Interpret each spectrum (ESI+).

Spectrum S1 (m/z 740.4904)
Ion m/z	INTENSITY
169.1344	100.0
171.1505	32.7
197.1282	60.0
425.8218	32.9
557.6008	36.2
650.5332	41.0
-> No annotation. It comes off at 2.7 min. Energy setting: 50.

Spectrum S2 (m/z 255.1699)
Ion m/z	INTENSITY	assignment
70.0651	68.0	C4H8N+
86.0965	31.3	C5H12N+
95.0604	29.3	C5H7N2+
109.0758	45.0	C6H9N2+
149.0713	19.1
158.1177	19.0	C8H16NO2+
165.1389	48.9	C10H17N2+
255.1696	100.0	C13H23N2O3+ precursor
-> Ion formula probably C13H23N2O3+. Estimated probability 0.61. It comes off at 2.7 min. Energy setting: 50.

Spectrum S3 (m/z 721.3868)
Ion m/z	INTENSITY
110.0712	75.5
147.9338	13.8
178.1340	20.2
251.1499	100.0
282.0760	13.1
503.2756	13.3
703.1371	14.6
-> Unassigned. It comes off at 2.7 min. Energy setting: 50.

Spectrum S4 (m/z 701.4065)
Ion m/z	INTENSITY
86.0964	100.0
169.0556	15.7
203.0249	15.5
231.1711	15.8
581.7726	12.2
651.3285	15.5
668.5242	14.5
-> No confident match or formula. It comes off at 2.7 min. Energy setting: 50.

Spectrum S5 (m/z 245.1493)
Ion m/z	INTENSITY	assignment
69.0698	13.3	C5H9+
86.0964	100.0	C5H12N+
-> C11H21N2O4+; most likely C11H20N2O4 as [M+H]+. No structure assigned. Class: Carboxylic acids and derivatives. Estimated probability 0.97. It comes off at 2.8 min. Energy setting: 50.

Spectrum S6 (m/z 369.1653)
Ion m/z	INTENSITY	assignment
68.0495	5.3	C4H6N+
69.0334	11.5	C4H5O+
70.0650	100.0	C4H8N+
71.0496	3.4
85.0283	3.9
86.0961	5.6	C5H12N+
97.0283	56.9	C5H5O2+
113.0234	10.5	C5H5O3+
120.0810	12.8	C8H10N+
122.0965	7.1	C8H12N+
138.0913	5.6	C8H12NO+
148.0760	4.9	C9H10NO+
164.0707	8.1	C9H10NO2+
165.0791	4.7
166.0862	77.1	C9H12NO2+
181.1333	5.4	C10H17N2O+
210.0758	65.5	C10H12NO4+
325.1771	8.5
-> C17H25N2O7+; most likely C17H24N2O7 as [M+H]+. No structure assigned. Estimated probability 0.94. It comes off at 2.8 min. Energy setting: 50.

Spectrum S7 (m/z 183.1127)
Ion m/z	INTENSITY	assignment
55.0541	3.5
70.0650	100.0	C4H8N+
72.0807	9.9	C4H10N+
84.0443	12.3	C4H6NO+
86.0965	7.8	C5H12N+
138.0912	4.4	C8H12NO+
183.1128	3.5	C9H15N2O2+ precursor
-> Composition C9H15N2O2+; not identified further. Estimated probability 0.97. It comes off at 2.8 min. Energy setting: 50.

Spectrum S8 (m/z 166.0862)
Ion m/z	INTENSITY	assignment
83.0603	4.8
93.0698	3.5
95.0602	4.4
103.0542	16.3	C8H7+
110.0712	16.6
120.0807	100.0	C8H10N+
149.0455	4.9
-> Composition C9H12NO2+; not identified further. Class: Carboxylic acids and derivatives. Possibly formed in the source. Estimated probability 1.00. It comes off at 2.8 min. Energy setting: 50.

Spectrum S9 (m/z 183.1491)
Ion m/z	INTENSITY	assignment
70.0650	100.0	C4H8N+
72.0807	8.6	C4H10N+
84.0443	6.5	C4H6NO+
86.0962	7.0	C5H12N+
-> Composition C10H19N2O+; not identified further. Possibly formed in the source. Estimated probability 1.00. It comes off at 2.9 min. Energy setting: 50.

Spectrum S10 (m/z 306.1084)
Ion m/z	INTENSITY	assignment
61.9667	9.1
82.9977	7.2	H3O5+
132.0445	21.0	C8H6NO+
145.0764	10.6	C9H9N2+
146.0598	100.0	C9H8NO+
158.0612	8.5
173.0701	8.1	C10H9N2O+
224.0815	8.8	C13H10N3O+
290.3036	7.7
-> C14H16N3O5+; most likely C14H15N3O5 as [M+H]+. No structure assigned. Estimated probability 0.93. It comes off at 2.9 min. Energy setting: 50.
Structure candidates for C14H15N3O5 [M+H]+, most likely first: NC(=O)CC(NC(=O)CC1C(=O)Nc2ccccc21)C(=O)O (in silico) 0.08; O=C(O)CNC(=O)CNC(=O)CC1C(=O)Nc2ccccc21 (in silico) 0.07; none of these 0.85

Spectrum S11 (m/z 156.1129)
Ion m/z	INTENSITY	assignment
69.0779	3.0
70.0650	42.9	C4H8N+
110.0713	20.8	C5H8N3+
138.1026	52.9	C7H12N3+
156.1131	100.0	C7H14N3O+ precursor
-> C7H14N3O+; most likely C7H13N3O as [M+H]+. No structure assigned. Estimated probability 0.97. It comes off at 2.9 min. Energy setting: 50.

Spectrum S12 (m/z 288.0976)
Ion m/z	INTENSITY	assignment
55.0177	11.1	C3H3O+
60.0445	12.5	C2H6NO+
70.0652	10.3	C4H8N+
85.0398	15.2	C3H5N2O+
86.0966	9.0
97.0399	14.2	C4H5N2O+
128.0501	13.2	C9H6N+
132.0444	79.2	C8H6NO+
145.0762	33.5	C9H9N2+
146.0600	100.0	C9H8NO+
156.0448	21.0	C10H6NO+
158.0606	9.9	C10H8NO+
173.0713	35.5	C10H9N2O+
174.0547	10.2	C10H8NO2+
185.0716	11.1	C11H9N2O+
187.0881	7.7
212.0823	12.6	C12H10N3O+
214.0990	7.2
215.0819	9.8	C12H11N2O2+
224.0828	12.1
243.0764	8.5	C13H11N2O3+
258.0879	11.7	C13H12N3O3+
-> C14H14N3O4+; most likely C14H13N3O4 as [M+H]+. No structure assigned. Estimated probability 0.78. It comes off at 2.9 min. Energy setting: 50.

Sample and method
Sample origin: Escherichia coli
Acquired on: Thermo Orbitrap Exploris 240
Dose: 4x MIC
Time: 4 h
Material: culture supernatant
Strain: clinical isolate
Dataset: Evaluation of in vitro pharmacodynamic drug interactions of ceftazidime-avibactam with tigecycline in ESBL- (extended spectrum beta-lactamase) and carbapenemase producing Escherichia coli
